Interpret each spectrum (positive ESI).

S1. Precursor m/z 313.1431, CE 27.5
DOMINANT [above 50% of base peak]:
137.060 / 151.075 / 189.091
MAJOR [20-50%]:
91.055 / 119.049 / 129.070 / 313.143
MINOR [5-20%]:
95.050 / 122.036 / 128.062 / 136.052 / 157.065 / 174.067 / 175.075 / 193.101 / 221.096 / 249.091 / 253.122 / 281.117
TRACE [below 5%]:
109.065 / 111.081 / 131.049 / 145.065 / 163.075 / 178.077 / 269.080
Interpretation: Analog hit: 1-(4-hydroxy-3-methoxyphenyl)-6-methoxy-2,3-dimethyl-3,4-dihydro-1H-naphthalene-2,7-diol | COc1cc(C2c3cc(O)c(OC)cc3CC(C)C2(C)O)ccc1O | [M+H-H2O]+ | delta -14.0157 | -CH2. (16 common, 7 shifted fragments) Ion formula C19H21O4+. Treat the relationship as a lead only. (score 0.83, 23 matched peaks).
Fragment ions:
313.143: precursor
269.080: C16H13O4+ (loss of C3H8)
189.091: C12H13O2+ (loss of C7H8O2)
175.075: C11H11O2+ (loss of C8H10O2)
174.067: C11H10O2+•
157.065: C11H9O+ (loss of C8H12O3)
151.075: C9H11O2+ (loss of C10H10O2)
145.065: C10H9O+ (loss of C9H12O3)
137.060: C8H9O2+ (loss of C11H12O2)
131.049: C9H7O+ (loss of C10H14O3)
129.070: C10H9+ (loss of C9H12O4)
119.049: C8H7O+ (loss of C11H14O3)
91.055: C7H7+

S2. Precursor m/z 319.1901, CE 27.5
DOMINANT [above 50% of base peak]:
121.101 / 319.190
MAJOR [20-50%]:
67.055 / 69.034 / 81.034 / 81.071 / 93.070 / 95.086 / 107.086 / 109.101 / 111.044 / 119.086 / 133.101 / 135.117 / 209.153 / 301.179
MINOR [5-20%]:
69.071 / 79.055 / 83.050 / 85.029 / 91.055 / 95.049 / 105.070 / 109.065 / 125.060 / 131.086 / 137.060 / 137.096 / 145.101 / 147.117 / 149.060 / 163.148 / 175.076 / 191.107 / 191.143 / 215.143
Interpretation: Ion C19H27O4+, likely [M+H]+ of C19H26O4; structure open.
Fragment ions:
319.190: precursor
215.143: C15H19O+ (loss of C4H8O3)
209.153: C13H21O2+ (loss of C6H6O2)
191.143: C13H19O+ (loss of C6H8O3)
191.107: C12H15O2+ (loss of C7H12O2)
175.076: C11H11O2+ (loss of C8H16O2)
163.148: C12H19+ (loss of C7H8O4)
149.060: C9H9O2+ (loss of C10H18O2)
147.117: C11H15+ (loss of C8H12O4)
145.101: C11H13+ (loss of C8H14O4)
137.096: C9H13O+ (loss of C10H14O3)
137.060: C8H9O2+ (loss of C11H18O2)
135.117: C10H15+ (loss of C9H12O4)
133.101: C10H13+ (loss of C9H14O4)
131.086: C10H11+ (loss of C9H16O4)
125.060: C7H9O2+ (loss of C12H18O2)
121.101: C9H13+ (loss of C10H14O4)
119.086: C9H11+
111.044: C6H7O2+
109.101: C8H13+
109.065: C7H9O+
107.086: C8H11+
105.070: C8H9+
95.086: C7H11+
95.049: C6H7O+
93.070: C7H9+
91.055: C7H7+
85.029: C4H5O2+
83.050: C5H7O+
81.071: C6H9+
81.034: C5H5O+
79.055: C6H7+
69.071: C5H9+
69.034: C4H5O+
67.055: C5H7+

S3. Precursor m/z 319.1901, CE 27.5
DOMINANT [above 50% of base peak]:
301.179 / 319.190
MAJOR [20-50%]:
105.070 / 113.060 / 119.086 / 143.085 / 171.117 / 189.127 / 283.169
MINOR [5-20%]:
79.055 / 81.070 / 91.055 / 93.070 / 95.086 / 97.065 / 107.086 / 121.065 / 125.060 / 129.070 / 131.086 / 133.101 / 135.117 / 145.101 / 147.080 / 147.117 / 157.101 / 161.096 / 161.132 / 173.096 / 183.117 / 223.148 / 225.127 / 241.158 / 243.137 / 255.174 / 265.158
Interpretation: Ion C19H27O4+, likely [M+H]+ of C19H26O4; structure open.
Fragment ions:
319.190: precursor
301.179: C19H25O3+ (loss of H2O)
283.169: C19H23O2+ (loss of 2 H2O)
265.158: C19H21O+ (loss of 3 H2O)
255.174: C18H23O+ (loss of CH2O2 + H2O)
241.158: C17H21O+ (loss of C2H6O3)
225.127: C16H17O+ (loss of C3H10O3)
223.148: C17H19+ (loss of C2H8O4)
189.127: C13H17O+ (loss of C6H10O3)
183.117: C14H15+ (loss of C5H12O4)
173.096: C12H13O+ (loss of C7H14O3)
171.117: C13H15+ (loss of C6H12O4)
161.132: C12H17+ (loss of C7H10O4)
161.096: C11H13O+ (loss of C8H14O3)
157.101: C12H13+ (loss of C7H14O4)
147.117: C11H15+ (loss of C8H12O4)
147.080: C10H11O+ (loss of C9H16O3)
145.101: C11H13+ (loss of C8H14O4)
143.085: C11H11+ (loss of C8H16O4)
135.117: C10H15+ (loss of C9H12O4)
133.101: C10H13+ (loss of C9H14O4)
131.086: C10H11+ (loss of C9H16O4)
129.070: C10H9+ (loss of C9H18O4)
125.060: C7H9O2+ (loss of C12H18O2)
121.065: C8H9O+ (loss of C11H18O3)
119.086: C9H11+
113.060: C6H9O2+
107.086: C8H11+
105.070: C8H9+
97.065: C6H9O+
95.086: C7H11+
93.070: C7H9+
91.055: C7H7+
81.070: C6H9+
79.055: C6H7+
Chance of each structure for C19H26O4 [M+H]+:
CC12CCC3C(CCC4C(=O)C(=O)CCC43C)C1CCC(=O)O2 (0.13)
CC12CCC3C(CCC45OC4C(=O)CCC35C)C1CCC(=O)O2 (in silico) (0.04)
not listed (0.83)

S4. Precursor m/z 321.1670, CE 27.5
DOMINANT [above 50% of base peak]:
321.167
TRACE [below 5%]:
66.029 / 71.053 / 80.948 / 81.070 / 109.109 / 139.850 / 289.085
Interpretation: No confident match or formula.

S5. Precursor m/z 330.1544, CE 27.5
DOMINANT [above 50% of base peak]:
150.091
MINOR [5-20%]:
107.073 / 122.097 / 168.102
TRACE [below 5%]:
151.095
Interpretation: Ion C15H24NO7+, likely [M+H]+ of C15H23NO7; structure open.
Fragment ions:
168.102: C9H14NO2+ (loss of C6H10O5)
150.091: C9H12NO+ (loss of C6H12O6)
122.097: C8H12N+

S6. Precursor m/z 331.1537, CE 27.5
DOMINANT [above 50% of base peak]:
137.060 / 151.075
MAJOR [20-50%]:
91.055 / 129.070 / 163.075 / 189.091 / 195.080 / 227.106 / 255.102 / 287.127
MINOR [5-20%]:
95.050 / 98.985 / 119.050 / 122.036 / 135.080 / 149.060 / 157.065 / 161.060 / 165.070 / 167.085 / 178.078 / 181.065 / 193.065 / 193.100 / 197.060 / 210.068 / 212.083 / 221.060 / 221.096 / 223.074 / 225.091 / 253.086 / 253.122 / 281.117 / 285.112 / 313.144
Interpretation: Ion formula C19H23O5+; adduct and structure open.
Fragment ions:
313.144: C19H21O4+ (loss of H2O)
287.127: C17H19O4+ (loss of C2H4O)
285.112: C17H17O4+ (loss of C2H6O)
281.117: C18H17O3+ (loss of CH6O2)
255.102: C16H15O3+ (loss of C3H8O2)
253.122: C17H17O2+ (loss of C2H6O3)
253.086: C16H13O3+ (loss of C3H10O2)
227.106: C15H15O2+ (loss of C4H8O3)
225.091: C15H13O2+ (loss of C4H10O3)
221.096: C16H13O+ (loss of C3H10O4)
210.068: C14H10O2+•
197.060: C13H9O2+ (loss of C6H14O3)
195.080: C14H11O+ (loss of C5H12O4)
189.091: C12H13O2+ (loss of C7H10O3)
181.065: C13H9O+ (loss of C6H14O4)
167.085: C13H11+ (loss of C6H12O5)
165.070: C13H9+ (loss of C6H14O5)
163.075: C10H11O2+ (loss of C9H12O3)
161.060: C10H9O2+ (loss of C9H14O3)
157.065: C11H9O+ (loss of C8H14O4)
151.075: C9H11O2+ (loss of C10H12O3)
149.060: C9H9O2+ (loss of C10H14O3)
137.060: C8H9O2+ (loss of C11H14O3)
135.080: C9H11O+ (loss of C10H12O4)
129.070: C10H9+
119.050: C8H7O+
95.050: C6H7O+
91.055: C7H7+

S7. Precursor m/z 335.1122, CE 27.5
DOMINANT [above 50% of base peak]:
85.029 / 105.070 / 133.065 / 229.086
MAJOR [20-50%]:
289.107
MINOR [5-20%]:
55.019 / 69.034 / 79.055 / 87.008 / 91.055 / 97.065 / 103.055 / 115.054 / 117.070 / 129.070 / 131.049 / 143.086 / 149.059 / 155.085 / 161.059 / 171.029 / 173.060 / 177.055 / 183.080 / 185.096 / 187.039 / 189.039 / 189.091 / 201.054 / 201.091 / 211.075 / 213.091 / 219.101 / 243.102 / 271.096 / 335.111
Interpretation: Ion C17H19O7+, likely [M+H]+ of C17H18O7; structure open.
Fragment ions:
335.111: precursor
289.107: C16H17O5+ (loss of CH2O2)
271.096: C16H15O4+ (loss of CH2O2 + H2O)
243.102: C15H15O3+ (loss of C2H4O4)
229.086: C14H13O3+ (loss of C3H6O4)
213.091: C14H13O2+ (loss of C3H6O5)
211.075: C14H11O2+ (loss of C3H8O5)
201.091: C13H13O2+ (loss of C4H6O5)
201.054: C12H9O3+ (loss of C5H10O4)
189.091: C12H13O2+ (loss of C5H6O5)
189.039: C7H9O6+ (loss of C10H10O)
187.039: C11H7O3+ (loss of C6H12O4)
185.096: C13H13O+ (loss of C4H6O6)
183.080: C13H11O+ (loss of C4H8O6)
177.055: C10H9O3+ (loss of C7H10O4)
173.060: C11H9O2+ (loss of C6H10O5)
171.029: C7H7O5+ (loss of C10H12O2)
161.059: C10H9O2+ (loss of C7H10O5)
155.085: C12H11+ (loss of C5H8O7)
149.059: C9H9O2+ (loss of C8H10O5)
143.086: C11H11+ (loss of C6H8O7)
133.065: C9H9O+
131.049: C9H7O+
129.070: C10H9+
117.070: C9H9+
115.054: C9H7+
105.070: C8H9+
103.055: C8H7+
97.065: C6H9O+
91.055: C7H7+
87.008: C3H3O3+
85.029: C4H5O2+
79.055: C6H7+
69.034: C4H5O+
55.019: C3H3O+

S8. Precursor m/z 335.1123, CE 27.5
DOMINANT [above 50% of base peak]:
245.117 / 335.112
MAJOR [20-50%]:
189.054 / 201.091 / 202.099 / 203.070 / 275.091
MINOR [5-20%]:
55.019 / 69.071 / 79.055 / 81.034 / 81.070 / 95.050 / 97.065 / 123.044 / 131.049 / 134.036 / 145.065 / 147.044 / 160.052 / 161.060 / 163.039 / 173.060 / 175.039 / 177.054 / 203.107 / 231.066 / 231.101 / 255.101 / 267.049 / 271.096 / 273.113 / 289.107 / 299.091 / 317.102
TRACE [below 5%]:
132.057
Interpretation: Ion formula C17H19O7+; adduct and structure open.
Fragment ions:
335.112: precursor
317.102: C17H17O6+ (loss of H2O)
299.091: C17H15O5+ (loss of 2 H2O)
289.107: C16H17O5+ (loss of CH2O2)
275.091: C15H15O5+ (loss of C2H4O2)
273.113: C16H17O4+ (loss of CH2O3)
271.096: C16H15O4+ (loss of CH2O2 + H2O)
267.049: C12H11O7+ (loss of C5H8)
255.101: C16H15O3+ (loss of CH4O4)
245.117: C15H17O3+ (loss of C2H2O4)
231.101: C14H15O3+ (loss of C3H4O4)
231.066: C13H11O4+ (loss of C4H8O3)
203.107: C13H15O2+ (loss of C4H4O5)
203.070: C12H11O3+ (loss of C5H8O4)
202.099: C13H14O2+•
201.091: C13H13O2+ (loss of C4H6O5)
189.054: C11H9O3+ (loss of C6H10O4)
177.054: C10H9O3+ (loss of C7H10O4)
175.039: C10H7O3+ (loss of C7H12O4)
173.060: C11H9O2+ (loss of C6H10O5)
163.039: C9H7O3+ (loss of C8H12O4)
161.060: C10H9O2+ (loss of C7H10O5)
160.052: C10H8O2+•
147.044: C9H7O2+ (loss of C8H12O5)
145.065: C10H9O+ (loss of C7H10O6)
131.049: C9H7O+
123.044: C7H7O2+
97.065: C6H9O+
95.050: C6H7O+
81.070: C6H9+
81.034: C5H5O+
79.055: C6H7+
69.071: C5H9+
55.019: C3H3O+

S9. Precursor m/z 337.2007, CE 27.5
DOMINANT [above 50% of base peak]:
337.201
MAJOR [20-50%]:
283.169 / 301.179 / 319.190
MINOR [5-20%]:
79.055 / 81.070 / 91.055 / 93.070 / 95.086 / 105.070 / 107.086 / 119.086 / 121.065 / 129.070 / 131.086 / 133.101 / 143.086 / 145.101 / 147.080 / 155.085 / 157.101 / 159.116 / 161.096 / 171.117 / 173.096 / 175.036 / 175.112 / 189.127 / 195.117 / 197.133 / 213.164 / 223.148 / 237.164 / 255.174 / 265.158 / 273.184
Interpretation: Ion C19H29O5+, likely [M+H]+ of C19H28O5; structure open.
Fragment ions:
337.201: precursor
319.190: C19H27O4+ (loss of H2O)
301.179: C19H25O3+ (loss of 2 H2O)
283.169: C19H23O2+ (loss of 3 H2O)
273.184: C18H25O2+ (loss of CH2O2 + H2O)
265.158: C19H21O+ (loss of H8O4)
255.174: C18H23O+ (loss of CH6O4)
237.164: C18H21+ (loss of CH8O5)
223.148: C17H19+ (loss of C2H10O5)
213.164: C16H21+ (loss of C3H8O5)
189.127: C13H17O+ (loss of C6H12O4)
175.112: C12H15O+ (loss of C7H14O4)
173.096: C12H13O+ (loss of C7H16O4)
171.117: C13H15+ (loss of C6H14O5)
161.096: C11H13O+ (loss of C8H16O4)
159.116: C12H15+ (loss of C7H14O5)
157.101: C12H13+ (loss of C7H16O5)
155.085: C12H11+ (loss of C7H18O5)
147.080: C10H11O+ (loss of C9H18O4)
145.101: C11H13+ (loss of C8H16O5)
143.086: C11H11+ (loss of C8H18O5)
133.101: C10H13+
131.086: C10H11+
129.070: C10H9+
121.065: C8H9O+
119.086: C9H11+
107.086: C8H11+
105.070: C8H9+
95.086: C7H11+
93.070: C7H9+
91.055: C7H7+
81.070: C6H9+
79.055: C6H7+

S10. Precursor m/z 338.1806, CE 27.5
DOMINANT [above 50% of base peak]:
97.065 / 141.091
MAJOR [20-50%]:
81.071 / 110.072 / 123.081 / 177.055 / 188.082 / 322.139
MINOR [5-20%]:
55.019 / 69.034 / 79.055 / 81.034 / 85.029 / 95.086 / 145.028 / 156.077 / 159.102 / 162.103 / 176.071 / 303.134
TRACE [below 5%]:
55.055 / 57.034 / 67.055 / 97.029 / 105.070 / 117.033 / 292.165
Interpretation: Ion C14H28NO8+, likely [M+NH4]+ of C14H24O8; structure open.
Fragment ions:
177.055: C10H9O3+ (loss of C4H19NO5)
176.071: C10H10NO2+ (loss of C4H18O6)
159.102: C8H15O3+ (loss of C6H13NO5)
145.028: C9H5O2+ (loss of C5H23NO6)
141.091: C8H13O2+ (loss of C6H15NO6)
123.081: C8H11O+
117.033: C8H5O+
97.065: C6H9O+
97.029: C5H5O2+
95.086: C7H11+
85.029: C4H5O2+
81.071: C6H9+
81.034: C5H5O+
79.055: C6H7+
69.034: C4H5O+
55.055: C4H7+
55.019: C3H3O+

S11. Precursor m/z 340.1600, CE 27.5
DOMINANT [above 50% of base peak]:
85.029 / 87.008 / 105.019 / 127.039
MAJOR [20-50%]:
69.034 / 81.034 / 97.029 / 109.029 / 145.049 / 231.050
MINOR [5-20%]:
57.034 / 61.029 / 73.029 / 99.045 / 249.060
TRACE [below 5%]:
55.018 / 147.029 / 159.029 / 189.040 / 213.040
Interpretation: Ion C13H26NO9+, likely [M+NH4]+ of C13H22O9; structure open.
Fragment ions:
159.029: C6H7O5+ (loss of C7H19NO4)
145.049: C6H9O4+ (loss of C7H17NO5)
127.039: C6H7O3+
109.029: C6H5O2+
105.019: C3H5O4+
99.045: C5H7O2+
97.029: C5H5O2+
87.008: C3H3O3+
85.029: C4H5O2+
81.034: C5H5O+
73.029: C3H5O2+
69.034: C4H5O+
61.029: C2H5O2+
57.034: C3H5O+
55.018: C3H3O+
Chance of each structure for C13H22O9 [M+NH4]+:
CCCCOC1OC(COC(=O)CC(=O)O)C(O)C(O)C1O (in silico) (0.11)
CC(C)COC1OC(COC(=O)CC(=O)O)C(O)C(O)C1O (in silico) (0.03)
not listed (0.86)

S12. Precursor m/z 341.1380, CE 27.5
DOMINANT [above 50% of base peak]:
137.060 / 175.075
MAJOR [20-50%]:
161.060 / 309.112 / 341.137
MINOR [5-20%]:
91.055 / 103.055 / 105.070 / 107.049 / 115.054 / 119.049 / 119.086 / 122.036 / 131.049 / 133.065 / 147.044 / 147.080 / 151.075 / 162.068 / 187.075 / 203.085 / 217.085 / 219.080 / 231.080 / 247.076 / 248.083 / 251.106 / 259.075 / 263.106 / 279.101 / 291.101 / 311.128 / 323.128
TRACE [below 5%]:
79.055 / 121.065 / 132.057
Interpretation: Ion formula C20H21O5+; adduct and structure open.
Fragment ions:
341.137: precursor
323.128: C20H19O4+ (loss of H2O)
311.128: C19H19O4+ (loss of CH2O)
309.112: C19H17O4+ (loss of CH4O)
279.101: C18H15O3+ (loss of C2H6O2)
263.106: C18H15O2+ (loss of C2H6O3)
251.106: C17H15O2+ (loss of C3H6O3)
247.076: C17H11O2+ (loss of C3H10O3)
231.080: C17H11O+ (loss of C3H10O4)
219.080: C16H11O+ (loss of C4H10O4)
203.085: C16H11+ (loss of C4H10O5)
187.075: C12H11O2+ (loss of C8H10O3)
175.075: C11H11O2+ (loss of C9H10O3)
161.060: C10H9O2+ (loss of C10H12O3)
151.075: C9H11O2+ (loss of C11H10O3)
147.080: C10H11O+ (loss of C10H10O4)
147.044: C9H7O2+ (loss of C11H14O3)
137.060: C8H9O2+
133.065: C9H9O+
131.049: C9H7O+
121.065: C8H9O+
119.086: C9H11+
119.049: C8H7O+
115.054: C9H7+
107.049: C7H7O+
105.070: C8H9+
103.055: C8H7+
91.055: C7H7+
79.055: C6H7+

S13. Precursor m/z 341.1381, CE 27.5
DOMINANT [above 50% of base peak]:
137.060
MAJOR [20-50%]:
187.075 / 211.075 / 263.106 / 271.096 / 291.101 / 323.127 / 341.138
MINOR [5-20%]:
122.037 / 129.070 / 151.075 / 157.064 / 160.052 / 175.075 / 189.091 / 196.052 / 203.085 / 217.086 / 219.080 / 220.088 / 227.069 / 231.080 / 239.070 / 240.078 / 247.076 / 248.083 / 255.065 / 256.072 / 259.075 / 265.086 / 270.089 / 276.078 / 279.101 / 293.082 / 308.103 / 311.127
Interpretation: Ion formula C20H21O5+; adduct and structure open.
Fragment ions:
341.138: precursor
323.127: C20H19O4+ (loss of H2O)
293.082: C18H13O4+ (loss of C2H8O)
291.101: C19H15O3+ (loss of CH6O2)
279.101: C18H15O3+ (loss of C2H6O2)
276.078: C18H12O3+•
271.096: C16H15O4+ (loss of C4H6O)
265.086: C17H13O3+ (loss of C3H8O2)
263.106: C18H15O2+ (loss of C2H6O3)
259.075: C18H11O2+ (loss of C2H10O3)
255.065: C15H11O4+ (loss of C5H10O)
248.083: C17H12O2+•
247.076: C17H11O2+ (loss of C3H10O3)
239.070: C15H11O3+ (loss of C5H10O2)
231.080: C17H11O+ (loss of C3H10O4)
219.080: C16H11O+ (loss of C4H10O4)
217.086: C13H13O3+ (loss of C7H8O2)
211.075: C14H11O2+ (loss of C6H10O3)
203.085: C16H11+ (loss of C4H10O5)
189.091: C12H13O2+ (loss of C8H8O3)
187.075: C12H11O2+ (loss of C8H10O3)
175.075: C11H11O2+ (loss of C9H10O3)
157.064: C11H9O+ (loss of C9H12O4)
151.075: C9H11O2+ (loss of C11H10O3)
137.060: C8H9O2+
129.070: C10H9+

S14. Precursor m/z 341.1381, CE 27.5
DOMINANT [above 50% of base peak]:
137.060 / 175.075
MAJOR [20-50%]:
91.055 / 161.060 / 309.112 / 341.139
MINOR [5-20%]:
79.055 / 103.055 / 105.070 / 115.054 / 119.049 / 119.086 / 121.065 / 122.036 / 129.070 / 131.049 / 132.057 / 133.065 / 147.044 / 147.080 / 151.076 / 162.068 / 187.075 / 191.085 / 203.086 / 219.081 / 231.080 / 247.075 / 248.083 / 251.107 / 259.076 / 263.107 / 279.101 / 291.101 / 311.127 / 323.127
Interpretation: Ion formula C20H21O5+; adduct and structure open.
Fragment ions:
341.139: precursor
309.112: C19H17O4+ (loss of CH4O)
291.101: C19H15O3+ (loss of CH6O2)
263.107: C18H15O2+ (loss of C2H6O3)
259.076: C18H11O2+ (loss of C2H10O3)
251.107: C17H15O2+ (loss of C3H6O3)
247.075: C17H11O2+ (loss of C3H10O3)
231.080: C17H11O+ (loss of C3H10O4)
219.081: C16H11O+ (loss of C4H10O4)
203.086: C16H11+ (loss of C4H10O5)
191.085: C15H11+ (loss of C5H10O5)
187.075: C12H11O2+ (loss of C8H10O3)
175.075: C11H11O2+ (loss of C9H10O3)
161.060: C10H9O2+ (loss of C10H12O3)
151.076: C9H11O2+ (loss of C11H10O3)
147.080: C10H11O+ (loss of C10H10O4)
147.044: C9H7O2+ (loss of C11H14O3)
137.060: C8H9O2+
133.065: C9H9O+
131.049: C9H7O+
129.070: C10H9+
121.065: C8H9O+
119.086: C9H11+
119.049: C8H7O+
115.054: C9H7+
105.070: C8H9+
103.055: C8H7+
91.055: C7H7+
79.055: C6H7+

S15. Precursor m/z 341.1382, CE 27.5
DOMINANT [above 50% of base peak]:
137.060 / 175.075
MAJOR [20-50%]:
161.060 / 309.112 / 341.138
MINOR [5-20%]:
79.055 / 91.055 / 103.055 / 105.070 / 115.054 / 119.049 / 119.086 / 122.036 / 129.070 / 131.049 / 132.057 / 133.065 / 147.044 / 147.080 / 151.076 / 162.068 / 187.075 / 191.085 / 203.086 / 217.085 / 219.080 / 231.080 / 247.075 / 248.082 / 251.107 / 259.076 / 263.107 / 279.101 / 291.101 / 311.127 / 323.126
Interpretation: Ion formula C20H21O5+; adduct and structure open.
Fragment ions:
341.138: precursor
309.112: C19H17O4+ (loss of CH4O)
279.101: C18H15O3+ (loss of C2H6O2)
263.107: C18H15O2+ (loss of C2H6O3)
259.076: C18H11O2+ (loss of C2H10O3)
251.107: C17H15O2+ (loss of C3H6O3)
247.075: C17H11O2+ (loss of C3H10O3)
231.080: C17H11O+ (loss of C3H10O4)
219.080: C16H11O+ (loss of C4H10O4)
217.085: C13H13O3+ (loss of C7H8O2)
203.086: C16H11+ (loss of C4H10O5)
191.085: C15H11+ (loss of C5H10O5)
187.075: C12H11O2+ (loss of C8H10O3)
175.075: C11H11O2+ (loss of C9H10O3)
161.060: C10H9O2+ (loss of C10H12O3)
151.076: C9H11O2+ (loss of C11H10O3)
147.080: C10H11O+ (loss of C10H10O4)
147.044: C9H7O2+ (loss of C11H14O3)
137.060: C8H9O2+
133.065: C9H9O+
131.049: C9H7O+
129.070: C10H9+
119.086: C9H11+
119.049: C8H7O+
115.054: C9H7+
105.070: C8H9+
103.055: C8H7+
91.055: C7H7+
79.055: C6H7+

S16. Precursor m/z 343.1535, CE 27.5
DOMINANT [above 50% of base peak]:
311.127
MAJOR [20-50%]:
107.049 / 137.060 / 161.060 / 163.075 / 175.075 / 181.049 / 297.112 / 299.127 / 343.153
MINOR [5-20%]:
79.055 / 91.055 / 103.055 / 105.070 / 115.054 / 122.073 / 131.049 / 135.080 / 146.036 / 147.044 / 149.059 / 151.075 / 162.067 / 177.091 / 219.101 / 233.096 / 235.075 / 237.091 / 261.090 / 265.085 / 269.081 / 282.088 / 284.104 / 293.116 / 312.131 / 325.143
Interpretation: Ion formula C20H23O5+; adduct and structure open.
Fragment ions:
343.153: precursor
325.143: C20H21O4+ (loss of H2O)
311.127: C19H19O4+ (loss of CH4O)
299.127: C18H19O4+ (loss of C2H4O)
297.112: C18H17O4+ (loss of C2H6O)
293.116: C19H17O3+ (loss of CH6O2)
269.081: C16H13O4+ (loss of C4H10O)
265.085: C17H13O3+ (loss of C3H10O2)
237.091: C16H13O2+ (loss of C4H10O3)
233.096: C17H13O+ (loss of C3H10O4)
181.049: C9H9O4+ (loss of C11H14O)
177.091: C11H13O2+ (loss of C9H10O3)
175.075: C11H11O2+ (loss of C9H12O3)
163.075: C10H11O2+ (loss of C10H12O3)
162.067: C10H10O2+•
161.060: C10H9O2+ (loss of C10H14O3)
151.075: C9H11O2+ (loss of C11H12O3)
149.059: C9H9O2+ (loss of C11H14O3)
147.044: C9H7O2+ (loss of C11H16O3)
137.060: C8H9O2+
135.080: C9H11O+
131.049: C9H7O+
115.054: C9H7+
107.049: C7H7O+
105.070: C8H9+
103.055: C8H7+
91.055: C7H7+
79.055: C6H7+

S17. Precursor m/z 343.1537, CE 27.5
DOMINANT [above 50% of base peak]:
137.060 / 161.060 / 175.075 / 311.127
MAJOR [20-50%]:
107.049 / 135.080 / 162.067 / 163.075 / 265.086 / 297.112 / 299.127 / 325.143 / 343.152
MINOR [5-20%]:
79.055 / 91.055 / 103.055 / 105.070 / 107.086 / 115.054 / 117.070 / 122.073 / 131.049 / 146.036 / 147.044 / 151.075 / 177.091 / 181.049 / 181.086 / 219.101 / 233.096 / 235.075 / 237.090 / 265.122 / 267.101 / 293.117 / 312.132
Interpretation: Ion formula C20H23O5+; adduct and structure open.
Fragment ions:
343.152: precursor
325.143: C20H21O4+ (loss of H2O)
311.127: C19H19O4+ (loss of CH4O)
299.127: C18H19O4+ (loss of C2H4O)
297.112: C18H17O4+ (loss of C2H6O)
293.117: C19H17O3+ (loss of CH6O2)
265.122: C18H17O2+ (loss of C2H6O3)
265.086: C17H13O3+ (loss of C3H10O2)
233.096: C17H13O+ (loss of C3H10O4)
219.101: C13H15O3+ (loss of C7H8O2)
181.086: C10H13O3+ (loss of C10H10O2)
181.049: C9H9O4+ (loss of C11H14O)
177.091: C11H13O2+ (loss of C9H10O3)
175.075: C11H11O2+ (loss of C9H12O3)
163.075: C10H11O2+ (loss of C10H12O3)
162.067: C10H10O2+•
161.060: C10H9O2+ (loss of C10H14O3)
151.075: C9H11O2+ (loss of C11H12O3)
147.044: C9H7O2+ (loss of C11H16O3)
137.060: C8H9O2+
135.080: C9H11O+
131.049: C9H7O+
117.070: C9H9+
115.054: C9H7+
107.086: C8H11+
107.049: C7H7O+
105.070: C8H9+
103.055: C8H7+
91.055: C7H7+
79.055: C6H7+

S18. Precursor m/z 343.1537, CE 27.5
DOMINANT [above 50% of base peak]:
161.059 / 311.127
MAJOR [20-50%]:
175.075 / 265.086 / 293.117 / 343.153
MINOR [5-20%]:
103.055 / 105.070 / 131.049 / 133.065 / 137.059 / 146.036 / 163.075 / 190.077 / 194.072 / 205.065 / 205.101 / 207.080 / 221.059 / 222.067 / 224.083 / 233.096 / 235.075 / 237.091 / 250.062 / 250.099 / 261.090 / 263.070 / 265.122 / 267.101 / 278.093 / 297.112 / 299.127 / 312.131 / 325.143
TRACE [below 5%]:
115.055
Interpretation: Ion formula C20H23O5+; adduct and structure open.
Fragment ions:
343.153: precursor
325.143: C20H21O4+ (loss of H2O)
311.127: C19H19O4+ (loss of CH4O)
299.127: C18H19O4+ (loss of C2H4O)
297.112: C18H17O4+ (loss of C2H6O)
293.117: C19H17O3+ (loss of CH6O2)
267.101: C17H15O3+ (loss of C3H8O2)
265.122: C18H17O2+ (loss of C2H6O3)
265.086: C17H13O3+ (loss of C3H10O2)
263.070: C17H11O3+ (loss of C3H12O2)
261.090: C18H13O2+ (loss of C2H10O3)
237.091: C16H13O2+ (loss of C4H10O3)
233.096: C17H13O+ (loss of C3H10O4)
207.080: C15H11O+ (loss of C5H12O4)
205.101: C16H13+ (loss of C4H10O5)
175.075: C11H11O2+ (loss of C9H12O3)
163.075: C10H11O2+ (loss of C10H12O3)
161.059: C10H9O2+ (loss of C10H14O3)
137.059: C8H9O2+
133.065: C9H9O+
131.049: C9H7O+
115.055: C9H7+
105.070: C8H9+
103.055: C8H7+

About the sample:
Species named by the depositors: Stachyurus yunnanensis
Acquired on: Q Exactive
Title: Reference metabolome of Stachyurus yunnanensis, several tissues, redundant spectra removed
